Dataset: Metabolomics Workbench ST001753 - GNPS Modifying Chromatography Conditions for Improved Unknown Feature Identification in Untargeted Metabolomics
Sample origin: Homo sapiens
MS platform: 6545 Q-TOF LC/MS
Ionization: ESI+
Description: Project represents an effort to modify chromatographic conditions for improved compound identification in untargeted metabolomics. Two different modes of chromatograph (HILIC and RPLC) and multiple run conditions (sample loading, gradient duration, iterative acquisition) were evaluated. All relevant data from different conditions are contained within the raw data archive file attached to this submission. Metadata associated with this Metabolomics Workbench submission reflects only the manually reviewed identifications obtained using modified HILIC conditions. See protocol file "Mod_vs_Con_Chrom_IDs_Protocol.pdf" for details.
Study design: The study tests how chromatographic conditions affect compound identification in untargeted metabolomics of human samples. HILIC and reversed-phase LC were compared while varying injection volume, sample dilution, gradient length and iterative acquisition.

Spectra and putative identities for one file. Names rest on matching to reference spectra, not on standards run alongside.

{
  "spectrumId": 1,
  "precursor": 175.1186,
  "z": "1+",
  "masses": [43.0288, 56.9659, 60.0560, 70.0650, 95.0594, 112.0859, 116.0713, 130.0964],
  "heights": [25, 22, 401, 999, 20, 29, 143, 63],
  "assignment": ["", "", "", "C4H8N+", "", "C5H10N3+ (CH5NO2 lost)", "C5H10NO2+ (*CCCC(N)C(=O)O)", "C5H12N3O+ (CH3NO lost)"]
}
Level 2: Arginine | C6H14N4O2 | [M+H]+ | N=C(N)NCCCC(N)C(=O)O

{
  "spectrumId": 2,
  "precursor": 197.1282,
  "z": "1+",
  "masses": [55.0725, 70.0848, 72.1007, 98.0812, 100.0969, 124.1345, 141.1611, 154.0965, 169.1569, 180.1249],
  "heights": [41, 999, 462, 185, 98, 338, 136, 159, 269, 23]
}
No confident match or formula.

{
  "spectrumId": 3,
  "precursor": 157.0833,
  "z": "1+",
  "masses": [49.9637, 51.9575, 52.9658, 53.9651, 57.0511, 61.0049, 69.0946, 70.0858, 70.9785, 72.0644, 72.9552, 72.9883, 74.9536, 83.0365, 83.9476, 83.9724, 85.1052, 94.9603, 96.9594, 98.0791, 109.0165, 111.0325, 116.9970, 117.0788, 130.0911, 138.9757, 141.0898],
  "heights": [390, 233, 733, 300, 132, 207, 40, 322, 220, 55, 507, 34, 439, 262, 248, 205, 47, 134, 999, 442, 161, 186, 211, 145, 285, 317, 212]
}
Unassigned.

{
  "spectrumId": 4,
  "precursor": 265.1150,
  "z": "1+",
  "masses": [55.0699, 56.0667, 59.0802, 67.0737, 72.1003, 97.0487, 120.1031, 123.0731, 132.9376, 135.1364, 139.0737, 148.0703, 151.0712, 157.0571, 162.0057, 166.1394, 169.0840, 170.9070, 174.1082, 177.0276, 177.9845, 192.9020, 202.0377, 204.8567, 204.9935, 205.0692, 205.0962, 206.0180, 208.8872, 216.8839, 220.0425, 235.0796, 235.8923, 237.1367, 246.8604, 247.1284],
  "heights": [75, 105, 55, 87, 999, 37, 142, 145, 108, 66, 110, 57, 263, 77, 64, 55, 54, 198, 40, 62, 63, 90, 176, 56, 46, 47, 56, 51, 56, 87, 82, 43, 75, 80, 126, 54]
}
Not annotated.

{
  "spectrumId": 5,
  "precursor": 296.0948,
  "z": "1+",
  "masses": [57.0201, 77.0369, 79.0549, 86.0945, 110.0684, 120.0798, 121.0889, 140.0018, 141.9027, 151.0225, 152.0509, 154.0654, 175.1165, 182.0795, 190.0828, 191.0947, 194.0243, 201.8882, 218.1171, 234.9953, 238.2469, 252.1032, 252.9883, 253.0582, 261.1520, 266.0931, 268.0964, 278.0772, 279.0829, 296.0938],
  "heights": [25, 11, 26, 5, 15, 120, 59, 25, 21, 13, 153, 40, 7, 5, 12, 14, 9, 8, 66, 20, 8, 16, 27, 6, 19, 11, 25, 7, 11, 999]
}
Unassigned.

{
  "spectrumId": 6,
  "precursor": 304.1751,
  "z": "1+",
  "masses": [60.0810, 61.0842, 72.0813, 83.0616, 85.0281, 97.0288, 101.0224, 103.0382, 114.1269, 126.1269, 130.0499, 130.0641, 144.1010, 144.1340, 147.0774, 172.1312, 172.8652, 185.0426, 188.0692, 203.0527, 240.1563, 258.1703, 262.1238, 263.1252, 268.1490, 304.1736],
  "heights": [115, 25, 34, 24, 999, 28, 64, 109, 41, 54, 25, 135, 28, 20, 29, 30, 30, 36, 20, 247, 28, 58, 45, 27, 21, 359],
  "assignment": ["C3H10N+", "", "", "", "C4H5O2+", "", "C4H5O3+", "C4H7O3+", "C7H16N+", "C8H16N+", "", "C9H8N+", "", "", "", "", "", "", "", "", "", "C13H24NO4+ (CH2O2 lost)", "", "", "", "C14H26NO6+ (precursor)"]
}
Fragments are those of a acylcarnitine. Mass fits CAR 7:1;O2, C14H25NO6, as [M+H]+.

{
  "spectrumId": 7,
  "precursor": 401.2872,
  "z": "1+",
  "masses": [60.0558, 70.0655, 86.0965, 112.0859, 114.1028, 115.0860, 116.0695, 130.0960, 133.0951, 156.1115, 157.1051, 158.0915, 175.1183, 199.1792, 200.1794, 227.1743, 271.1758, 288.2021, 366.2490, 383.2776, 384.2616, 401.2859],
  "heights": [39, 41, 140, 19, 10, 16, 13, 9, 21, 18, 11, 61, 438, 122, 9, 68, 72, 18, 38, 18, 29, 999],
  "assignment": ["", "C4H8N+", "C5H12N+", "C5H10N3+", "", "", "", "", "", "", "", "C6H12N3O2+", "C6H15N4O2+", "C11H23N2O+", "", "C12H23N2O2+", "C12H23N4O3+", "C12H26N5O3+", "C18H32N5O3+ (H2O + NH3 lost)", "", "", "C18H37N6O4+ (precursor)"]
}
[M+H]+ of C18H36N6O4: isoleucylleucylarginine, CCC(C)C(N)C(=O)NC(CC(C)C)C(=O)NC(CCCN=C(N)N)C(=O)O, or an isomer much like it.
Ranked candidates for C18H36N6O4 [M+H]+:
- leucylleucylarginine, CC(C)CC(N)C(=O)NC(CC(C)C)C(=O)NC(CCCN=C(N)N)C(=O)O, p=0.30
- isoleucylleucylarginine, CCC(C)C(N)C(=O)NC(CC(C)C)C(=O)NC(CCCN=C(N)N)C(=O)O, p=0.04
- leucylisoleucylarginine, CCC(C)C(NC(=O)C(N)CC(C)C)C(=O)NC(CCCN=C(N)N)C(=O)O, p=0.03
- not listed, p=0.63

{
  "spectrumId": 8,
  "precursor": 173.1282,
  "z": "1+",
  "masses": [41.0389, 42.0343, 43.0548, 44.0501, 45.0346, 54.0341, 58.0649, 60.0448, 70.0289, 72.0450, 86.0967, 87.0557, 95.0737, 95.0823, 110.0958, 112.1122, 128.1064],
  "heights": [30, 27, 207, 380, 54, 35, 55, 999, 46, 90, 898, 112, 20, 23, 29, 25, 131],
  "assignment": ["", "", "C3H7+", "C2H6N+", "", "", "C3H8N+", "C2H6NO+", "C3H4NO+", "C3H6NO+", "C5H12N+ (C3H5NO2 lost)", "C3H7N2O+ (C5H10O lost)", "", "", "", "", "C7H14NO+ (CH3NO lost)"]
}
Composition C8H17N2O2+; not identified further.

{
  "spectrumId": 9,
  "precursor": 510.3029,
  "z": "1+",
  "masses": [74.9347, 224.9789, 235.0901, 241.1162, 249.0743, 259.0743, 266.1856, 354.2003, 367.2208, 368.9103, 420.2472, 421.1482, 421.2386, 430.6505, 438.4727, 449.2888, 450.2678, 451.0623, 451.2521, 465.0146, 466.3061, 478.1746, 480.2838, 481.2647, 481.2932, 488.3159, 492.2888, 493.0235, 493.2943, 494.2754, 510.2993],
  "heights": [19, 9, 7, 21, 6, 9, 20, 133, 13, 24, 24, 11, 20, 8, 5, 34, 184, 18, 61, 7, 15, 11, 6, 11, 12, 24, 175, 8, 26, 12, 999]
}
Not annotated.

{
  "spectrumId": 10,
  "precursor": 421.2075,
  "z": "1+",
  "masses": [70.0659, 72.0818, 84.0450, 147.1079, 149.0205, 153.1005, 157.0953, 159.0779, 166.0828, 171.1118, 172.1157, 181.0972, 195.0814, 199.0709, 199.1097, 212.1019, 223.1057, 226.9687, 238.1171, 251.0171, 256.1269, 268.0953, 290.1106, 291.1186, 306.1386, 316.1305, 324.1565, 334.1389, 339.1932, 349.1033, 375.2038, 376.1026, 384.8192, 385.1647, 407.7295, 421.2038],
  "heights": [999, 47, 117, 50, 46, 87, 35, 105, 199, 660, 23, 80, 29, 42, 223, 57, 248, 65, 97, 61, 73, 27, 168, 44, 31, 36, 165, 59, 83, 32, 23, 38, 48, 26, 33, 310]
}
No annotation.

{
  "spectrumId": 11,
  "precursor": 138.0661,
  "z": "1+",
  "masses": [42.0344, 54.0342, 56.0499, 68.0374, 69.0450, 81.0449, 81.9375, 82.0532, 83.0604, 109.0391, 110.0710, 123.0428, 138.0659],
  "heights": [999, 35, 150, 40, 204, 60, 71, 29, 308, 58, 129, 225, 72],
  "assignment": ["C2H4N+ (C4H4N2O lost)", "", "C3H6N+ (C3H2N2O lost)", "", "C3H5N2+ (C3H3NO lost)", "C4H5N2+ (C2H3NO lost)", "", "", "C4H7N2+ (C2HNO lost)", "C5H5N2O+ (CH3N lost)", "C5H8N3+ (CO lost)", "C5H5N3O+•", "C6H8N3O+ (precursor)"]
}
Ion C6H8N3O+, likely [M+H]+ of C6H7N3O; structure open.

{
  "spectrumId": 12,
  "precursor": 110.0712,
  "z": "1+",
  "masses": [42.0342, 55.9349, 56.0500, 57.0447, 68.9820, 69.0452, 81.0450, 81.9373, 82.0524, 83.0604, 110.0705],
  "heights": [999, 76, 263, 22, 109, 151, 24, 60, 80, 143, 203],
  "assignment": ["C2H4N+ (C3H4N2 lost)", "", "C3H6N+ (C2H2N2 lost)", "", "", "C3H5N2+ (C2H3N lost)", "", "", "", "C4H7N2+ (HCN lost)", "C5H8N3+ (precursor)"]
}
Ion C5H8N3+, likely [M+H]+ of C5H7N3; structure open.
